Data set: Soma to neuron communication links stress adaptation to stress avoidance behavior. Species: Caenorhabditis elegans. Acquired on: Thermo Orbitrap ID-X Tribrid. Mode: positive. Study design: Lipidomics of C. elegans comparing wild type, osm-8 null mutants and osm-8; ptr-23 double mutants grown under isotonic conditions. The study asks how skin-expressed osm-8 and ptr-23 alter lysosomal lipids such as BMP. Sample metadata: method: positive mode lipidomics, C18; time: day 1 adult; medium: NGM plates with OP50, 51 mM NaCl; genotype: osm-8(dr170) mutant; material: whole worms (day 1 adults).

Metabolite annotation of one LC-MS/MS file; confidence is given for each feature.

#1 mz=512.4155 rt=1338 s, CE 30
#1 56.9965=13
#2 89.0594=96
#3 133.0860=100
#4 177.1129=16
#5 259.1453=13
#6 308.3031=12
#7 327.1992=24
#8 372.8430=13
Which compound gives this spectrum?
Likely formula C26H54O8 ([M+NH4]+, ion C26H58NO8+).
Ranked candidates for C26H54O8 [M+NH4]+: Dodecylheptaglycol, CCCCCCCCCCCCOCCOCCOCCOCCOCCOCCOCCO 0.30 | CCCCCCCCCCC(C)OCCOCCOCCOCCOCCOCCOCCO (in silico) 0.05 | something else 0.65
Peak formulas, by exact mass: 56.9965 = C2HO2+ | 89.0594 = C4H9O2+ | 133.0860 = C6H13O3+

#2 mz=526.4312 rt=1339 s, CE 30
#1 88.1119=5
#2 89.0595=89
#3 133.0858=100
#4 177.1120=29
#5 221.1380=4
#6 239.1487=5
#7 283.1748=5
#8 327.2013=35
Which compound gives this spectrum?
Likely formula C27H56O8 ([M+NH4]+, ion C27H60NO8+). Likely class: Organooxygen compounds.
Ranked candidates for C27H56O8 [M+NH4]+: CCCCCCCCCCCCCOCCOCCOCCOCCOCCOCCOCCO 0.19 | CCCCCCCCCCCC(C)OCCOCCOCCOCCOCCOCCOCCO (in silico) 0.10 | something else 0.71
Peak formulas, by exact mass: 239.1487 = C10H23O6+ | 283.1748 = C12H27O7+ | 327.2013 = C14H31O8+

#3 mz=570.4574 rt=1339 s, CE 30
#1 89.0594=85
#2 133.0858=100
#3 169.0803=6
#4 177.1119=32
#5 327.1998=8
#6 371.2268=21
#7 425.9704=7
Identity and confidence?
Likely formula C29H60O9 ([M+NH4]+, ion C29H64NO9+). Likely class: Organooxygen compounds.
Ranked candidates for C29H60O9 [M+NH4]+: CCCCCCCCCCCC(C)OCCOCCOCCOCCOCCOCCOCCOCCO 0.26 | CCCCCCCCCCCCCOCCOCCOCCOCCOCCOCCOCCOCCO 0.14 | CCCCCCCCCCC(CC)OCCOCCOCCOCCOCCOCCOCCOCCO (in silico) 0.04 | CCCCCCC(CCCCCC)OCCOCCOCCOCCOCCOCCOCCOCCO (in silico) 0.03 | something else 0.53
Peak formulas, by exact mass: 89.0594 = C4H9O2+ | 133.0858 = C6H13O3+ | 177.1119 = C8H17O4+ | 371.2268 = C16H35O9+

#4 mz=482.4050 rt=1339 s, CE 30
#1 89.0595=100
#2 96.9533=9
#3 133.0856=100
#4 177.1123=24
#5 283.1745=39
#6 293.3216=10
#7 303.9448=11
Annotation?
Likely formula C25H52O7 ([M+NH4]+, ion C25H56NO7+).
Ranked candidates for C25H52O7 [M+NH4]+: CCCCCCCCCCCCCOCCOCCOCCOCCOCCOCCO 0.28 | CCCCCCCCCCCC(C)OCCOCCOCCOCCOCCOCCO (in silico) 0.06 | something else 0.66
Peak formulas, by exact mass: 283.1745 = C12H27O7+

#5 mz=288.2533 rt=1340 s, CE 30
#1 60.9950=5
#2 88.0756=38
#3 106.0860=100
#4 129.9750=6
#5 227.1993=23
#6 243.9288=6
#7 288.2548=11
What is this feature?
Lauryl diethanolamide, CCCCCCCCCCCC(=O)N(CCO)CCO or a close isomer (C16H33NO3, [M+H]+). Likely class: Fatty Acyls.
Ranked candidates for C16H33NO3 [M+H]+: Lauryl diethanolamide, CCCCCCCCCCCC(=O)N(CCO)CCO 0.16 | something else 0.84
Peak formulas, by exact mass: 88.0756 = C4H10NO+ | 106.0860 = C4H12NO2+ | 227.1993 = C14H27O2+ | 288.2548 = C16H34NO3+ precursor

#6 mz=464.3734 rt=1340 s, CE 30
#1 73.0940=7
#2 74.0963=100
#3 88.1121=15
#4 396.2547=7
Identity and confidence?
Composition C28H50NO4+; not identified further.
Peak formulas, by exact mass: 74.0963 = C4H12N+ | 88.1121 = C5H14N+

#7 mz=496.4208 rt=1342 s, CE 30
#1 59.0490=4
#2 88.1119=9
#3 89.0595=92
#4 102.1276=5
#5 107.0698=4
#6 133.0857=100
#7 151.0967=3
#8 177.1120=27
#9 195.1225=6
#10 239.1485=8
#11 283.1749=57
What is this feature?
Likely formula C26H54O7 ([M+NH4]+, ion C26H58NO7+). Likely class: Organooxygen compounds.
Ranked candidates for C26H54O7 [M+NH4]+: 3,6,9,12,15,18-Hexaoxadotriacontan-1-ol, CCCCCCCCCCCCCCOCCOCCOCCOCCOCCOCCO 0.30 | CCCCCCCCCCCCC(C)OCCOCCOCCOCCOCCOCCO (in silico) 0.07 | something else 0.63
Peak formulas, by exact mass: 59.0490 = C3H7O+ | 107.0698 = C4H11O3+ | 195.1225 = C8H19O5+ | 239.1485 = C10H23O6+ | 283.1749 = C12H27O7+

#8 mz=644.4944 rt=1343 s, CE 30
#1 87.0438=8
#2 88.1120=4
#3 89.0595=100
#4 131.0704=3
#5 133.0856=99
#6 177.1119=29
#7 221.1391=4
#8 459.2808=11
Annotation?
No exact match. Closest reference: Polidocanol, CCCCCCCCCCCCOCCOCCOCCOCCOCCOCCOCCOCCOCCO ([M+NH4]+ 600.4681), shifted by +44.0262 (+C2H4O). Likely C32H66O11, observed as [M+NH4]+. The formula is firmer than the structure.
Peak formulas, by exact mass: 87.0438 = C4H7O2+ | 89.0595 = C4H9O2+ | 131.0704 = C6H11O3+ | 133.0856 = C6H13O3+ | 177.1119 = C8H17O4+

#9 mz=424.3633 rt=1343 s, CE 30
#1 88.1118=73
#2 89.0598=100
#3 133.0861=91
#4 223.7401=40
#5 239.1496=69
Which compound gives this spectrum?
Composition C22H50NO6+; not identified further. Likely class: Organooxygen compounds.

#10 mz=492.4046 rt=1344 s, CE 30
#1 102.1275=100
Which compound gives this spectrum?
Ion formula probably C30H54NO4+.
Peak formulas, by exact mass: 102.1275 = C6H16N+

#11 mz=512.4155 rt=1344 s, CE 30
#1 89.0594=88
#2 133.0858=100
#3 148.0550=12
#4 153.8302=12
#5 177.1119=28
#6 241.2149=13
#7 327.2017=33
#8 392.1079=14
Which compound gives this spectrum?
Likely formula C26H54O8 ([M+NH4]+, ion C26H58NO8+). Likely class: Organooxygen compounds.
Ranked candidates for C26H54O8 [M+NH4]+: Dodecylheptaglycol, CCCCCCCCCCCCOCCOCCOCCOCCOCCOCCOCCO 0.30 | CCCCCCCCCCC(C)OCCOCCOCCOCCOCCOCCOCCO (in silico) 0.05 | something else 0.65
Peak formulas, by exact mass: 89.0594 = C4H9O2+ | 133.0858 = C6H13O3+ | 177.1119 = C8H17O4+ | 241.2149 = C15H29O2+ | 327.2017 = C14H31O8+

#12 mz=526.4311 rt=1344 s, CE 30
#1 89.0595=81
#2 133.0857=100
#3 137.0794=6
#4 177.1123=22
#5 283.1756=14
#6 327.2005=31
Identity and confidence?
Likely formula C27H56O8 ([M+NH4]+, ion C27H60NO8+). Likely class: Organooxygen compounds.
Ranked candidates for C27H56O8 [M+NH4]+: CCCCCCCCCCCCCOCCOCCOCCOCCOCCOCCOCCO 0.19 | CCCCCCCCCCCC(C)OCCOCCOCCOCCOCCOCCOCCO (in silico) 0.10 | something else 0.71
Peak formulas, by exact mass: 283.1756 = C12H27O7+ | 327.2005 = C14H31O8+

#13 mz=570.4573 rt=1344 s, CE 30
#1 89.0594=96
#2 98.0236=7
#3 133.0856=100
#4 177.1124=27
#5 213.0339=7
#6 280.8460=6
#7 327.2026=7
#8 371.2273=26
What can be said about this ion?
Likely formula C29H60O9 ([M+NH4]+, ion C29H64NO9+). Likely class: Organooxygen compounds.
Ranked candidates for C29H60O9 [M+NH4]+: CCCCCCCCCCCC(C)OCCOCCOCCOCCOCCOCCOCCOCCO 0.26 | CCCCCCCCCCCCCOCCOCCOCCOCCOCCOCCOCCOCCO 0.14 | CCCCCCCCCCC(CC)OCCOCCOCCOCCOCCOCCOCCOCCO (in silico) 0.04 | CCCCCCC(CCCCCC)OCCOCCOCCOCCOCCOCCOCCOCCO (in silico) 0.03 | something else 0.53
Peak formulas, by exact mass: 89.0594 = C4H9O2+ | 133.0856 = C6H13O3+ | 177.1124 = C8H17O4+ | 371.2273 = C16H35O9+

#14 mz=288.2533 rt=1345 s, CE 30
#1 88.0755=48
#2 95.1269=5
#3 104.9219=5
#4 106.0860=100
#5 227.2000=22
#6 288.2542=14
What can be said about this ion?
Lauryl diethanolamide, CCCCCCCCCCCC(=O)N(CCO)CCO or a close isomer (C16H33NO3, [M+H]+). Likely class: Fatty Acyls.
Ranked candidates for C16H33NO3 [M+H]+: Lauryl diethanolamide, CCCCCCCCCCCC(=O)N(CCO)CCO 0.16 | something else 0.84
Peak formulas, by exact mass: 88.0755 = C4H10NO+ | 106.0860 = C4H12NO2+ | 227.2000 = C14H27O2+ | 288.2542 = C16H34NO3+ precursor

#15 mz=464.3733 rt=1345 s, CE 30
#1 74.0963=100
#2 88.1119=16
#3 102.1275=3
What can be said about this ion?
Ion formula probably C28H50NO4+.
Peak formulas, by exact mass: 74.0963 = C4H12N+ | 88.1119 = C5H14N+

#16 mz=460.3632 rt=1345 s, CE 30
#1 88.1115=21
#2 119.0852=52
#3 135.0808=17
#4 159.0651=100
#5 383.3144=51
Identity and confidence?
Composition C25H50NO6+; not identified further. Likely class: Glycerolipids.
Peak formulas, by exact mass: 119.0852 = C9H11+ | 135.0808 = C9H11O+ | 159.0651 = C7H11O4+ | 383.3144 = C23H43O4+

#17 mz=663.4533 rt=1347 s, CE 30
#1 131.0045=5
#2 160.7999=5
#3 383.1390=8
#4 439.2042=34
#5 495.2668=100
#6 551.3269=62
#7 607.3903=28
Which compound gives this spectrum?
[M+H]+, C42H63O4P, CC(C)(C)c1ccc(OP(=O)(Oc2ccc(C(C)(C)C)cc2C(C)(C)C)Oc2ccc(C(C)(C)C)cc2C(C)(C)C)c(C(C)(C)C)c1, Tris(2,4-di-tert-butylphenyl)phosphate [level 2] A positional isomer or stereoisomer could give the same spectrum.
Peak formulas, by exact mass: 383.1390 = C22H24O4P+ | 551.3269 = C34H48O4P+ | 607.3903 = C38H56O4P+

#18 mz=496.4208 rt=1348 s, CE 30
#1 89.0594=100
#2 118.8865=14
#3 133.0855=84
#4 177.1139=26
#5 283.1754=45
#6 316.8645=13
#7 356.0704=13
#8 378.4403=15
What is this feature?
Composition C26H58NO7+; not identified further.
Peak formulas, by exact mass: 283.1754 = C12H27O7+

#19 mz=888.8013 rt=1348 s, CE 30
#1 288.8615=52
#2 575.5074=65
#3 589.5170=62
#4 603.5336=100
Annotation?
Likely formula C56H102O6 ([M+NH4]+, ion C56H106NO6+). Likely class: Glycerolipids.
Peak formulas, by exact mass: 589.5170 = C38H69O4+ | 603.5336 = C39H71O4+

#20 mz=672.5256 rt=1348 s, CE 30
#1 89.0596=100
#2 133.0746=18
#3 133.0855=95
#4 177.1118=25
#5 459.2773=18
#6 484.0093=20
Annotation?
Likely formula C34H70O11 ([M+NH4]+, ion C34H74NO11+). Likely class: Organooxygen compounds.
Ranked candidates for C34H70O11 [M+NH4]+: CCCCCCCCCCCCCCOCCOCCOCCOCCOCCOCCOCCOCCOCCOCCO 0.28 | CCCCCCCCCCCCC(C)OCCOCCOCCOCCOCCOCCOCCOCCOCCOCCO (in silico) 0.05 | something else 0.67
Peak formulas, by exact mass: 89.0596 = C4H9O2+ | 133.0855 = C6H13O3+ | 177.1118 = C8H17O4+
